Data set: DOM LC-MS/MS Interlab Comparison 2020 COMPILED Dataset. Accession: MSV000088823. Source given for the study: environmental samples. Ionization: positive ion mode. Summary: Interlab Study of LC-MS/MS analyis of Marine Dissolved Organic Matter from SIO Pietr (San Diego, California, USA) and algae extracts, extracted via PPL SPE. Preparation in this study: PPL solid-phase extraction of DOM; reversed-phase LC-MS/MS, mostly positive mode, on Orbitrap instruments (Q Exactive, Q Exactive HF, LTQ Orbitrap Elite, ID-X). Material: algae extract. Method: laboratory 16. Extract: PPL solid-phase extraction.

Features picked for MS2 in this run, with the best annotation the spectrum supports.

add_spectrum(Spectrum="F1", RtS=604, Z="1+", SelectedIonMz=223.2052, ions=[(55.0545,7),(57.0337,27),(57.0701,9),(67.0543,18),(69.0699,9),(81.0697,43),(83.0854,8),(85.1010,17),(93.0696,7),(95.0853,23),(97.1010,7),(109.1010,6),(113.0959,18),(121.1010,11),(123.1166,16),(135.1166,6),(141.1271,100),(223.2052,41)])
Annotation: Ion formula C15H27O+; adduct and structure open. Estimated probability 1.00.
Peak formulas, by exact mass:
- 223.2052 = C15H27O+ precursor
- 141.1271 = C9H17O+ loss of C6H10
- 135.1166 = C10H15+ loss of C5H12O
- 123.1166 = C9H15+
- 121.1010 = C9H13+
- 113.0959 = C7H13O+
- 109.1010 = C8H13+
- 97.1010 = C7H13+
- 95.0853 = C7H11+
- 93.0696 = C7H9+
- 85.1010 = C6H13+
- 83.0854 = C6H11+
- 81.0697 = C6H9+
- 69.0699 = C5H9+
- 67.0543 = C5H7+
- 57.0701 = C4H9+
- 57.0337 = C3H5O+
- 55.0545 = C4H7+

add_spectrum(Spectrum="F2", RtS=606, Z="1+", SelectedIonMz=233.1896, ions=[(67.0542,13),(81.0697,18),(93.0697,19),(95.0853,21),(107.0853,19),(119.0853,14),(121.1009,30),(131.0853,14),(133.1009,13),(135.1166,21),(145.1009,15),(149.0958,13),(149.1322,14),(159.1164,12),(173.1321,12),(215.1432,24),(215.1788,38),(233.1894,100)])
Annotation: Ion formula C16H25O+; adduct and structure open. Estimated probability 1.00.
Peak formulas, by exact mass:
- 233.1894 = C16H25O+ precursor
- 215.1788 = C16H23+ loss of H2O
- 173.1321 = C13H17+ loss of C3H8O
- 159.1164 = C12H15+ loss of C4H10O
- 149.1322 = C11H17+ loss of C5H8O
- 149.0958 = C10H13O+ loss of C6H12
- 145.1009 = C11H13+ loss of C5H12O
- 135.1166 = C10H15+ loss of C6H10O
- 133.1009 = C10H13+
- 131.0853 = C10H11+
- 121.1009 = C9H13+
- 119.0853 = C9H11+
- 107.0853 = C8H11+
- 95.0853 = C7H11+
- 93.0697 = C7H9+
- 81.0697 = C6H9+
- 67.0542 = C5H7+

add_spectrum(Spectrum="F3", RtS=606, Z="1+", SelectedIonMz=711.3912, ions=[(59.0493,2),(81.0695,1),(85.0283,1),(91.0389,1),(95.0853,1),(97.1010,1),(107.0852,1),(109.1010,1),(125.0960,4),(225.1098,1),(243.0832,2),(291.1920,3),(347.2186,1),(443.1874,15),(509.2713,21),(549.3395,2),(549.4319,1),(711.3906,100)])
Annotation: C35H60NaO13+; most likely C35H60O13 as [M+Na]+. No structure assigned. Estimated probability 0.92.
Peak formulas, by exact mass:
- 711.3906 = C35H60NaO13+ precursor
- 549.3395 = C29H50NaO8+
- 509.2713 = C25H42NaO9+
- 443.1874 = C19H32NaO10+
- 347.2186 = C19H32NaO4+
- 291.1920 = C16H28NaO3+
- 243.0832 = C9H16NaO6+
- 225.1098 = C10H18NaO4+
- 125.0960 = C8H13O+
- 109.1010 = C8H13+
- 107.0852 = C8H11+
- 97.1010 = C7H13+
- 95.0853 = C7H11+
- 91.0389 = C3H7O3+
- 85.0283 = C4H5O2+
- 81.0695 = C6H9+
- 59.0493 = C3H7O+

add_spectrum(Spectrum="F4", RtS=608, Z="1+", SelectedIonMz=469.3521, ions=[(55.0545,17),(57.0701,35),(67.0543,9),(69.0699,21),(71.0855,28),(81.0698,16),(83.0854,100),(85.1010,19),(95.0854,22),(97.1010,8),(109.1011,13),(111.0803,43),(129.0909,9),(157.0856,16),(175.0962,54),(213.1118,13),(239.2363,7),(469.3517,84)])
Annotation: Best ion formula, uncertain: C27H49O6+. Estimated probability 0.88.
Peak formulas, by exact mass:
- 469.3517 = C27H49O6+ precursor
- 239.2363 = C16H31O+
- 213.1118 = C11H17O4+
- 175.0962 = C8H15O4+
- 157.0856 = C8H13O3+
- 129.0909 = C7H13O2+
- 111.0803 = C7H11O+
- 109.1011 = C8H13+
- 97.1010 = C7H13+
- 95.0854 = C7H11+
- 85.1010 = C6H13+
- 83.0854 = C6H11+
- 81.0698 = C6H9+
- 71.0855 = C5H11+
- 69.0699 = C5H9+
- 67.0543 = C5H7+
- 57.0701 = C4H9+
- 55.0545 = C4H7+

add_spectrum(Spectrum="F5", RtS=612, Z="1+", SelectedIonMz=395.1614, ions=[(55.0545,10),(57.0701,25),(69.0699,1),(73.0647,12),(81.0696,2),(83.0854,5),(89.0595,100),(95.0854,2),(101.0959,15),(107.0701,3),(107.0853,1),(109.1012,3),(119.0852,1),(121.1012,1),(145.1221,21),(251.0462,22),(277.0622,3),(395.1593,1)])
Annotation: C20H28O6P+; most likely C20H27O6P as [M+H]+. No structure assigned. Likely class: Organic phosphoric acids and derivatives. Estimated probability 0.95.
Peak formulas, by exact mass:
- 395.1593 = C20H28O6P+ precursor
- 251.0462 = C12H12O4P+
- 145.1221 = C8H17O2+
- 101.0959 = C6H13O+
- 89.0595 = C4H9O2+
- 83.0854 = C6H11+
- 73.0647 = C4H9O+
- 57.0701 = C4H9+
- 55.0545 = C4H7+
Chance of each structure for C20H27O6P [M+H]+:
- CCCCOCCOCCOP(=O)(Oc1ccccc1)Oc1ccccc1 (in silico) 20%
- other 80%

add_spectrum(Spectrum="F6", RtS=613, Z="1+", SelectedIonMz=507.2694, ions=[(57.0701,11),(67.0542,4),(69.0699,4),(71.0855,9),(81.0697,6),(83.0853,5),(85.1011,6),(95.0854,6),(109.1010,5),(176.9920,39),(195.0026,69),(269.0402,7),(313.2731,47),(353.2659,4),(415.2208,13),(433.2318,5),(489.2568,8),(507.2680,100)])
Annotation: Lipid LPG 16:0 (C22H45O9P, [M+Na]+); chains and positions are not fixed. Estimated probability 0.91.
Peak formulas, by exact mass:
- 507.2680 = C22H45NaO9P+ precursor
- 489.2568 = C22H43NaO8P+ loss of H2O
- 433.2318 = C19H39NaO7P+ loss of C3H6O2
- 415.2208 = C19H37NaO6P+ loss of C3H8O3
- 353.2659 = C19H38NaO4+
- 313.2731 = C19H37O3+
- 195.0026 = C3H9NaO6P+
- 176.9920 = C3H7NaO5P+
- 109.1010 = C8H13+
- 95.0854 = C7H11+
- 85.1011 = C6H13+
- 83.0853 = C6H11+
- 81.0697 = C6H9+
- 71.0855 = C5H11+
- 69.0699 = C5H9+
- 67.0542 = C5H7+
- 57.0701 = C4H9+

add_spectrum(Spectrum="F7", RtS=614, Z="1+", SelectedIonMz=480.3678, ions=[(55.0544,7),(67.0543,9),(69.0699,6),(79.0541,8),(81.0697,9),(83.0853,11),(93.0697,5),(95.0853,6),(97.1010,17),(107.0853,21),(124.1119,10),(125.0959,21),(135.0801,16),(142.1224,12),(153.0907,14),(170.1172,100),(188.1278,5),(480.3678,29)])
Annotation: Ion formula C28H50NO5+; adduct and structure open. Estimated probability 0.93.
Peak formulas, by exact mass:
- 480.3678 = C28H50NO5+ precursor
- 188.1278 = C9H18NO3+
- 170.1172 = C9H16NO2+
- 153.0907 = C9H13O2+
- 142.1224 = C8H16NO+
- 135.0801 = C9H11O+
- 125.0959 = C8H13O+
- 124.1119 = C8H14N+
- 107.0853 = C8H11+
- 97.1010 = C7H13+
- 95.0853 = C7H11+
- 93.0697 = C7H9+
- 83.0853 = C6H11+
- 81.0697 = C6H9+
- 79.0541 = C6H7+
- 69.0699 = C5H9+
- 67.0543 = C5H7+
- 55.0544 = C4H7+

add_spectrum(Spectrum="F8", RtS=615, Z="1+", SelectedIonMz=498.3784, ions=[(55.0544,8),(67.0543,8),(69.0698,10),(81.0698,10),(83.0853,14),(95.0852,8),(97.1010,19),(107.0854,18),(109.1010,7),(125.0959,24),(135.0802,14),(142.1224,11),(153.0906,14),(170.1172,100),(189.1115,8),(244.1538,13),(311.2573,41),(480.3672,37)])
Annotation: C28H52NO6+; most likely C28H51NO6 as [M+H]+. No structure assigned. Likely class: Glycerolipids. Estimated probability 0.99.
Peak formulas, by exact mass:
- 480.3672 = C28H50NO5+ loss of H2O
- 311.2573 = C19H35O3+
- 244.1538 = C12H22NO4+
- 189.1115 = C9H17O4+
- 170.1172 = C9H16NO2+
- 153.0906 = C9H13O2+
- 142.1224 = C8H16NO+
- 135.0802 = C9H11O+
- 125.0959 = C8H13O+
- 109.1010 = C8H13+
- 107.0854 = C8H11+
- 97.1010 = C7H13+
- 95.0852 = C7H11+
- 83.0853 = C6H11+
- 81.0698 = C6H9+
- 69.0698 = C5H9+
- 67.0543 = C5H7+
- 55.0544 = C4H7+
Chance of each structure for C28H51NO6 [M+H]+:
- CCCCCCC=CCCCCCCCC(=O)OC(CO)COC(=O)CCCCCCCC(N)=O (in silico) 9%
- CCCCCCC=CCCCCCCCC(=O)OCC(O)COC(=O)CCCCCCCC(N)=O (in silico) 4%
- other 87%

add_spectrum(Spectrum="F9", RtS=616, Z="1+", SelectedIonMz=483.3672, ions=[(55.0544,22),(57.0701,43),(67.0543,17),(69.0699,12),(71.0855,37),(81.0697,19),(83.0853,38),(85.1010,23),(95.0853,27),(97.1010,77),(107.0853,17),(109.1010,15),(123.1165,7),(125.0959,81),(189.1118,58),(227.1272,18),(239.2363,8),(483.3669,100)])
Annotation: The ion is best explained as C28H51O6+.
Peak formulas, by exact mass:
- 483.3669 = C28H51O6+ precursor
- 239.2363 = C16H31O+
- 227.1272 = C12H19O4+
- 189.1118 = C9H17O4+
- 125.0959 = C8H13O+
- 123.1165 = C9H15+
- 109.1010 = C8H13+
- 107.0853 = C8H11+
- 97.1010 = C7H13+
- 95.0853 = C7H11+
- 85.1010 = C6H13+
- 83.0853 = C6H11+
- 81.0697 = C6H9+
- 71.0855 = C5H11+
- 69.0699 = C5H9+
- 67.0543 = C5H7+
- 57.0701 = C4H9+
- 55.0544 = C4H7+

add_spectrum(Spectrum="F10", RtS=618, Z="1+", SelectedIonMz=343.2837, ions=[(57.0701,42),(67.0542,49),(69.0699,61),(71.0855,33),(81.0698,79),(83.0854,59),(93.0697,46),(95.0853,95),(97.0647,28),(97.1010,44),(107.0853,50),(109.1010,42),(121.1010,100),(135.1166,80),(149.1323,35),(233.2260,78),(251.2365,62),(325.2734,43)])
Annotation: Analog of MG 18:1; mass difference -14.0157, -CH2. Formula C20H38O4, [M+H]+. Probably one CH2 fewer (demethylated form or lower homolog); the site is not known.
Peak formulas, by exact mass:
- 325.2734 = C20H37O3+ loss of H2O
- 251.2365 = C17H31O+ loss of C3H8O3
- 233.2260 = C17H29+
- 149.1323 = C11H17+
- 135.1166 = C10H15+
- 121.1010 = C9H13+
- 109.1010 = C8H13+
- 107.0853 = C8H11+
- 97.1010 = C7H13+
- 97.0647 = C6H9O+
- 95.0853 = C7H11+
- 93.0697 = C7H9+
- 83.0854 = C6H11+
- 81.0698 = C6H9+
- 71.0855 = C5H11+
- 69.0699 = C5H9+
- 67.0542 = C5H7+
- 57.0701 = C4H9+

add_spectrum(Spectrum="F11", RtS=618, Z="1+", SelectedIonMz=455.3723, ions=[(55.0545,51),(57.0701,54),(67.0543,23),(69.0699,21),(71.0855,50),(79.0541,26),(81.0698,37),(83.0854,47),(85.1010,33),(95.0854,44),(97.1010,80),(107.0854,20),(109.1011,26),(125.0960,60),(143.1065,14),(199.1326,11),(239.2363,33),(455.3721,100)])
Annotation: Best ion formula, uncertain: C27H51O5+. Estimated probability 0.88.
Peak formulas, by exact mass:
- 455.3721 = C27H51O5+ precursor
- 239.2363 = C16H31O+
- 199.1326 = C11H19O3+
- 143.1065 = C8H15O2+
- 125.0960 = C8H13O+
- 109.1011 = C8H13+
- 107.0854 = C8H11+
- 97.1010 = C7H13+
- 95.0854 = C7H11+
- 85.1010 = C6H13+
- 83.0854 = C6H11+
- 81.0698 = C6H9+
- 79.0541 = C6H7+
- 71.0855 = C5H11+
- 69.0699 = C5H9+
- 67.0543 = C5H7+
- 57.0701 = C4H9+
- 55.0545 = C4H7+

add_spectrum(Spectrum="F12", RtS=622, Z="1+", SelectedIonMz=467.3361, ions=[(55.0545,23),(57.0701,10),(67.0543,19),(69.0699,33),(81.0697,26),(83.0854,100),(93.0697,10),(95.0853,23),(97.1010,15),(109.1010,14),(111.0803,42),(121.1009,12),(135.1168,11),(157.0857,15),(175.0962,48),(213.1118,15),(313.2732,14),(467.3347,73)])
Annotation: Best ion formula, uncertain: C27H47O6+. Estimated probability 0.65.
Peak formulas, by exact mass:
- 467.3347 = C27H47O6+ precursor
- 313.2732 = C19H37O3+
- 213.1118 = C11H17O4+
- 175.0962 = C8H15O4+
- 157.0857 = C8H13O3+
- 135.1168 = C10H15+
- 121.1009 = C9H13+
- 111.0803 = C7H11O+
- 109.1010 = C8H13+
- 97.1010 = C7H13+
- 95.0853 = C7H11+
- 93.0697 = C7H9+
- 83.0854 = C6H11+
- 81.0697 = C6H9+
- 69.0699 = C5H9+
- 67.0543 = C5H7+
- 57.0701 = C4H9+
- 55.0545 = C4H7+
